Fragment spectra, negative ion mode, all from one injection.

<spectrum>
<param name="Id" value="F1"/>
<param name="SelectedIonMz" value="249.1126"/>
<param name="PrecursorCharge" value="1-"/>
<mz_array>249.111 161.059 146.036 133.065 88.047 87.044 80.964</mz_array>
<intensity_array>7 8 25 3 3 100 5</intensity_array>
<assignment>"C14H17O4- precursor" "C10H9O2- (loss of C4H8O2)" "C9H6O2-•" "" "" "C4H7O2- (loss of C10H10O2)" ""</assignment>
</spectrum>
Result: C14H17O4-; most likely C14H18O4 as [M-H]-. No structure assigned. (p = 0.98).

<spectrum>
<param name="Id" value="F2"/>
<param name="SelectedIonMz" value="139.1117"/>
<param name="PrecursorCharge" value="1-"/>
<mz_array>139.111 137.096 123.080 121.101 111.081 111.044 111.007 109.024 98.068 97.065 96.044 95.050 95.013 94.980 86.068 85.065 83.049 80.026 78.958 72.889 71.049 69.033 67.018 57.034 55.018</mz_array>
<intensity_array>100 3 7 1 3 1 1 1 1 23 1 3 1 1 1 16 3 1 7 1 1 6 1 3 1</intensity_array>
<assignment>"C9H15O- precursor" "" "C8H11O- (loss of CH4)" "C9H13- (loss of H2O)" "C7H11O- (loss of C2H4)" "" "" "" "" "C6H9O- (loss of C3H6)" "" "C6H7O- (loss of C3H8)" "" "" "" "C5H9O- (loss of C4H6)" "C5H7O- (loss of C4H8)" "" "" "" "" "C4H5O- (loss of C5H10)" "C4H3O- (loss of C5H12)" "C3H5O- (loss of C6H10)" ""</assignment>
</spectrum>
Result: Ion formula C9H15O-; adduct and structure open. (p = 1.00).

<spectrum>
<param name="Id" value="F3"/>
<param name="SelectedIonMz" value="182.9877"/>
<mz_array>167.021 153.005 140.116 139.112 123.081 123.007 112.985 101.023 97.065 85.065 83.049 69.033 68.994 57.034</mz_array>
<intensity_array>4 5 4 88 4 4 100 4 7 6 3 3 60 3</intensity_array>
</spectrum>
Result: Not annotated.

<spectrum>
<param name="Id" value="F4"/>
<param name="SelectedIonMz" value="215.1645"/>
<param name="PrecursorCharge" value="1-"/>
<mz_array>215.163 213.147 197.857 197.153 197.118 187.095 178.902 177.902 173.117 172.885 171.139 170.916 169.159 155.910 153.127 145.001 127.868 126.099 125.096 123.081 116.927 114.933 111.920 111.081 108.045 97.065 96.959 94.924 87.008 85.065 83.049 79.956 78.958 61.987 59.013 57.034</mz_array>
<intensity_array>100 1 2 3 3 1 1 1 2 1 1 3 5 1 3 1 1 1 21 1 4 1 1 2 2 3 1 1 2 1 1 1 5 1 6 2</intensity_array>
<assignment>"C12H23O3- precursor" "" "" "C12H21O2- (loss of H2O)" "" "" "" "" "C9H17O3- (loss of C3H6)" "" "" "" "C11H21O- (loss of CH2O2)" "" "C10H17O- (loss of C2H6O2)" "" "" "" "C8H13O- (loss of C4H10O2)" "" "" "" "" "C7H11O- (loss of C5H12O2)" "" "C6H9O- (loss of C6H14O2)" "" "" "C3H3O3- (loss of C9H20)" "C5H9O- (loss of C7H14O2)" "" "" "" "" "C2H3O2- (loss of C10H20O)" "C3H5O- (loss of C9H18O2)"</assignment>
</spectrum>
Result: Ion formula C12H23O3-; adduct and structure open. (p = 0.99).

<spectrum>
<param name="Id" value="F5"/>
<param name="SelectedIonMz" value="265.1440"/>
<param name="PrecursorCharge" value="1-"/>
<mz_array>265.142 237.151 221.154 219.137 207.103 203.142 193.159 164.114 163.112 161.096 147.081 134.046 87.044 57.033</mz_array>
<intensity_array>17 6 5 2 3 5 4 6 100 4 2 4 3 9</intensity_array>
<assignment>"C15H21O4- precursor" "" "C14H21O2- (loss of CO2)" "" "" "C14H19O- (loss of CH2O3)" "" "" "C11H15O- (loss of C4H6O3)" "" "" "" "" "C3H5O-"</assignment>
</spectrum>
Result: C15H21O4-; most likely C15H22O4 as [M-H]-. No structure assigned. Likely class: Prenol lipids. (p = 0.99).

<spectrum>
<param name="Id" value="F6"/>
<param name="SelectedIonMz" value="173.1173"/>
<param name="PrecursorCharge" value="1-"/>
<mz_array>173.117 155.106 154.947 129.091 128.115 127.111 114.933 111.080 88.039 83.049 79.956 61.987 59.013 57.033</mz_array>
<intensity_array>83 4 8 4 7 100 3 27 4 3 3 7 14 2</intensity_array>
<assignment>"C9H17O3- precursor" "" "" "" "" "C8H15O- (loss of CH2O2)" "" "C7H11O- (loss of C2H6O2)" "" "" "" "" "C2H3O2- (loss of C7H14O)" ""</assignment>
</spectrum>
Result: Ion formula C9H17O3-; adduct and structure open. (p = 1.00).

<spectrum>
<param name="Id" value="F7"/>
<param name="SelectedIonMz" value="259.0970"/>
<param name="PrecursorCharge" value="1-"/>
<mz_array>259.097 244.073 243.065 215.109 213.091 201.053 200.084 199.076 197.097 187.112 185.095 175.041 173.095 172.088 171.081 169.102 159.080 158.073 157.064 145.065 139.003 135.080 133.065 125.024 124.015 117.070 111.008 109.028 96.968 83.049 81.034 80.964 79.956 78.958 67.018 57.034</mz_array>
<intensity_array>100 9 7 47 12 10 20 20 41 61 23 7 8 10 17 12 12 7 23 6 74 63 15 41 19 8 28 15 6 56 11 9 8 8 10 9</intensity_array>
<assignment>"C15H15O4- precursor" "C14H12O4-•" "C14H11O4- (loss of CH4)" "" "C14H13O2- (loss of CH2O2)" "C12H9O3- (loss of C3H6O)" "C13H12O2-•" "C13H11O2- (loss of C2H4O2)" "" "C13H15O- (loss of C2O3)" "C13H13O- (loss of C2H2O3)" "" "C12H13O- (loss of C3H2O3)" "C12H12O-•" "" "" "C11H11O- (loss of C4H4O3)" "" "C11H9O- (loss of C4H6O3)" "C10H9O- (loss of C5H6O3)" "" "C9H11O- (loss of C6H4O3)" "C9H9O- (loss of C6H6O3)" "C6H5O3- (loss of C9H10O)" "C6H4O3-•" "C9H9- (loss of C6H6O4)" "C5H3O3- (loss of C10H12O)" "C6H5O2- (loss of C9H10O2)" "" "C5H7O- (loss of C10H8O3)" "C5H5O- (loss of C10H10O3)" "" "" "" "C4H3O- (loss of C11H12O3)" "C3H5O-"</assignment>
</spectrum>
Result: Ion formula C15H15O4-; adduct and structure open. (p = 1.00).

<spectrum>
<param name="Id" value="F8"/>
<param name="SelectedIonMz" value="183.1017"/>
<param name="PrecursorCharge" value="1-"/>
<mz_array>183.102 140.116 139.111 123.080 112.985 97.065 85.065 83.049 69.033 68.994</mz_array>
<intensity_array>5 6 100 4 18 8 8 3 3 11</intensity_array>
<assignment>"C10H15O3- precursor" "" "C9H15O- (loss of CO2)" "C8H11O- (loss of C2H4O2)" "" "C6H9O- (loss of C4H6O2)" "C5H9O- (loss of C5H6O2)" "" "" ""</assignment>
</spectrum>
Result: C10H15O3-; most likely C10H16O3 as [M-H]-. No structure assigned. (p = 0.96).

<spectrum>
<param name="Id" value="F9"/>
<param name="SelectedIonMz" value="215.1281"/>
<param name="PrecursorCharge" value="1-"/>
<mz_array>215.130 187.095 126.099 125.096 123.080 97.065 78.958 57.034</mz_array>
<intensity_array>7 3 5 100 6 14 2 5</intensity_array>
<assignment>"" "" "" "C8H13O- (loss of C3H6O3)" "C8H11O- (loss of C3H8O3)" "C6H9O- (loss of C5H10O3)" "" "C3H5O- (loss of C8H14O3)"</assignment>
</spectrum>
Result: C11H19O4-; most likely C11H20O4 as [M-H]-. No structure assigned. Likely class: Fatty Acyls. (p = 0.97).
Possible structures for C11H20O4 [M-H]- (probability): azelaic acid monoethyl ester, CCOC(=O)CCCCCCCC(=O)O 0.21 | Dimethyl azelate, COC(=O)CCCCCCCC(=O)OC 0.08 | none of these 0.71

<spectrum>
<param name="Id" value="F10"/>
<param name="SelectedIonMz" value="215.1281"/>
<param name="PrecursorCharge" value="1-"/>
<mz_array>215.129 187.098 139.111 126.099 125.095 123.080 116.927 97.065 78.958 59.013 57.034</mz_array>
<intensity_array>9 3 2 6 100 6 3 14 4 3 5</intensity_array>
<assignment>"C11H19O4- precursor" "" "" "" "C8H13O- (loss of C3H6O3)" "C8H11O- (loss of C3H8O3)" "" "C6H9O- (loss of C5H10O3)" "" "" "C3H5O- (loss of C8H14O3)"</assignment>
</spectrum>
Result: C11H19O4-; most likely C11H20O4 as [M-H]-. No structure assigned. Likely class: Fatty Acyls. (p = 0.96).
Possible structures for C11H20O4 [M-H]- (probability): azelaic acid monoethyl ester, CCOC(=O)CCCCCCCC(=O)O 0.21 | Dimethyl azelate, COC(=O)CCCCCCCC(=O)OC 0.08 | none of these 0.71

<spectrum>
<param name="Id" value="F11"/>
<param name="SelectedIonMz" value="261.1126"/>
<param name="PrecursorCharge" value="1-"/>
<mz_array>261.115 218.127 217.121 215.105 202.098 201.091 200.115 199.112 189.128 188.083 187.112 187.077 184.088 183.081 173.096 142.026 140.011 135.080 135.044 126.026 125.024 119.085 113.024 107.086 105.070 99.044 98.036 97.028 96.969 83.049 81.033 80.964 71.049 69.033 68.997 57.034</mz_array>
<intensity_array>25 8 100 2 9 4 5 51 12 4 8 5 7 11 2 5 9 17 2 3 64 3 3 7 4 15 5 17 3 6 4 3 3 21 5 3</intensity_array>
<assignment>"" "" "C14H17O2- (loss of CO2)" "" "" "" "" "C14H15O- (loss of CH2O3)" "" "" "C13H15O- (loss of C2H2O3)" "" "" "" "" "" "" "C9H11O- (loss of C6H6O3)" "" "" "C6H5O3- (loss of C9H12O)" "" "" "C8H11- (loss of C7H6O4)" "" "C5H7O2- (loss of C10H10O2)" "" "C5H5O2- (loss of C10H12O2)" "" "C5H7O- (loss of C10H10O3)" "" "" "" "C4H5O- (loss of C11H12O3)" "C3HO2- (loss of C12H16O2)" ""</assignment>
</spectrum>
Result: Ion formula C15H17O4-; adduct and structure open. Likely class: Prenol lipids. (p = 1.00).

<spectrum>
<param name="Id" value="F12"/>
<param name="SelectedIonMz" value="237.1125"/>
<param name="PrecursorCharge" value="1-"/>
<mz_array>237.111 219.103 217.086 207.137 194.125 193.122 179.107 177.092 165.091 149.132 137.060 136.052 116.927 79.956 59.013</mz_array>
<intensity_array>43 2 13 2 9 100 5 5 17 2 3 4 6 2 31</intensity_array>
<assignment>"C13H17O4- precursor" "" "" "" "" "C12H17O2- (loss of CO2)" "" "C11H13O2- (loss of C2H4O2)" "C10H13O2- (loss of C3H4O2)" "" "" "" "" "" "C2H3O2- (loss of C11H14O2)"</assignment>
</spectrum>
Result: C13H17O4-; most likely C13H18O4 as [M-H]-. No structure assigned. Likely class: Phenylpropanoic acids. (p = 0.98).

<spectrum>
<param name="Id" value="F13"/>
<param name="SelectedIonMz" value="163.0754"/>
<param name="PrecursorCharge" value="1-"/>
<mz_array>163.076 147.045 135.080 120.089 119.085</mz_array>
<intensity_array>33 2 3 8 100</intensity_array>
<assignment>"C10H11O2- precursor" "" "" "" "C9H11- (loss of CO2)"</assignment>
</spectrum>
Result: Ion formula C10H11O2-; adduct and structure open. (p = 1.00).

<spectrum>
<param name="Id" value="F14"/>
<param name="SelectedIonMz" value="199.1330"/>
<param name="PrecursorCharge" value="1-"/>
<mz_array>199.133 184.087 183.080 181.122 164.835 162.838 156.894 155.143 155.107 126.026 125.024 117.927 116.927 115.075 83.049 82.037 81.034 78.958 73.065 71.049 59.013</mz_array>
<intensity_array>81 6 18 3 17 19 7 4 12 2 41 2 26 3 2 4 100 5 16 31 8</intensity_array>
<assignment>"C11H19O3- precursor" "" "" "" "" "" "" "C10H19O- (loss of CO2)" "C9H15O2- (loss of C2H4O)" "" "" "" "" "" "" "" "C5H5O- (loss of C6H14O2)" "" "C4H9O- (loss of C7H10O2)" "C4H7O- (loss of C7H12O2)" "C2H3O2- (loss of C9H16O)"</assignment>
</spectrum>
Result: Ion formula C11H19O3-; adduct and structure open. (p = 0.91).

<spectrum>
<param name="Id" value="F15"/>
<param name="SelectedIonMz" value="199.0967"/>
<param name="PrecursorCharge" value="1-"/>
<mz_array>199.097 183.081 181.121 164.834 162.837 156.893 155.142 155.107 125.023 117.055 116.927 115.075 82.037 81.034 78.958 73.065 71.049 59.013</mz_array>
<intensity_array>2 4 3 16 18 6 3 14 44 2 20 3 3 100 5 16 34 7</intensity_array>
<assignment>"C10H15O4- precursor" "" "" "" "" "" "" "C9H15O2- (loss of CO2)" "C6H5O3- (loss of C4H10O)" "" "" "" "" "C5H5O- (loss of C5H10O3)" "" "C4H9O- (loss of C6H6O3)" "C4H7O- (loss of C6H8O3)" "C2H3O2- (loss of C8H12O2)"</assignment>
</spectrum>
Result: C10H15O4-; most likely C10H16O4 as [M-H]-. No structure assigned. (p = 0.97).

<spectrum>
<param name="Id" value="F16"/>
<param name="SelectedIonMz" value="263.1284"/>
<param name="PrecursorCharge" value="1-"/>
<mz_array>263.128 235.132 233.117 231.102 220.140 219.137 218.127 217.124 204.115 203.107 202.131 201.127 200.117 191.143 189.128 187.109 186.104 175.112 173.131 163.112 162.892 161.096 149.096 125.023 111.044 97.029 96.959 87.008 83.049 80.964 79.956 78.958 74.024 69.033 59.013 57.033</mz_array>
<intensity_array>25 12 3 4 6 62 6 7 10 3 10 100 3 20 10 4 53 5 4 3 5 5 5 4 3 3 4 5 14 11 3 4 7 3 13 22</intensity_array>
<assignment>"C15H19O4- precursor" "C14H19O3- (loss of CO)" "" "" "" "C14H19O2- (loss of CO2)" "" "" "C13H16O2-•" "" "" "C14H17O- (loss of CH2O3)" "" "C13H19O- (loss of C2O3)" "C13H17O- (loss of C2H2O3)" "" "C13H14O-•" "C12H15O- (loss of C3H4O3)" "C13H17- (loss of C2H2O4)" "" "" "C11H13O- (loss of C4H6O3)" "C10H13O- (loss of C5H6O3)" "" "" "" "" "C3H3O3- (loss of C12H16O)" "C5H7O- (loss of C10H12O3)" "" "" "" "" "" "C2H3O2-" "C3H5O-"</assignment>
</spectrum>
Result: Ion formula C15H19O4-; adduct and structure open. (p = 1.00).

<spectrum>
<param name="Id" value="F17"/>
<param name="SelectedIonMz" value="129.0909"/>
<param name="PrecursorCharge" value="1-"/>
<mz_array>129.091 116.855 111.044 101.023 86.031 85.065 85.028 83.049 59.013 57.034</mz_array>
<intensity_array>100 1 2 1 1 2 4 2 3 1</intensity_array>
<assignment>"C7H13O2- precursor" "" "" "" "" "C5H9O- (loss of C2H4O)" "C4H5O2- (loss of C3H8)" "C5H7O- (loss of C2H6O)" "C2H3O2- (loss of C5H10)" "C3H5O- (loss of C4H8O)"</assignment>
</spectrum>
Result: C7H13O2-; most likely C7H14O2 as [M-H]-. No structure assigned. Likely class: Fatty Acyls. (p = 0.97).

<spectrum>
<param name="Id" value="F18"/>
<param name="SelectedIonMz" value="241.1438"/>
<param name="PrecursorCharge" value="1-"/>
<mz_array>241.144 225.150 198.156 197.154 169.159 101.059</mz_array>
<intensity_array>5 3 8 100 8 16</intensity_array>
<assignment>"C13H21O4- precursor" "" "" "C12H21O2- (loss of CO2)" "C11H21O- (loss of C2O3)" "C5H9O2- (loss of C8H12O2)"</assignment>
</spectrum>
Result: C13H21O4-; most likely C13H22O4 as [M-H]-. No structure assigned. (p = 0.98).

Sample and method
Organism listed for the study: Rattus norvegicus
MS platform: Thermo Q Exactive HF-X Orbitrap
This injection: method: negative ion mode, reversed phase HSS T3; material: Rat H9C2 cell line; chromatography: Reversed phase; ACQUITY UPLC HSS T3 (100 x 2.1mm,1.8um)
Data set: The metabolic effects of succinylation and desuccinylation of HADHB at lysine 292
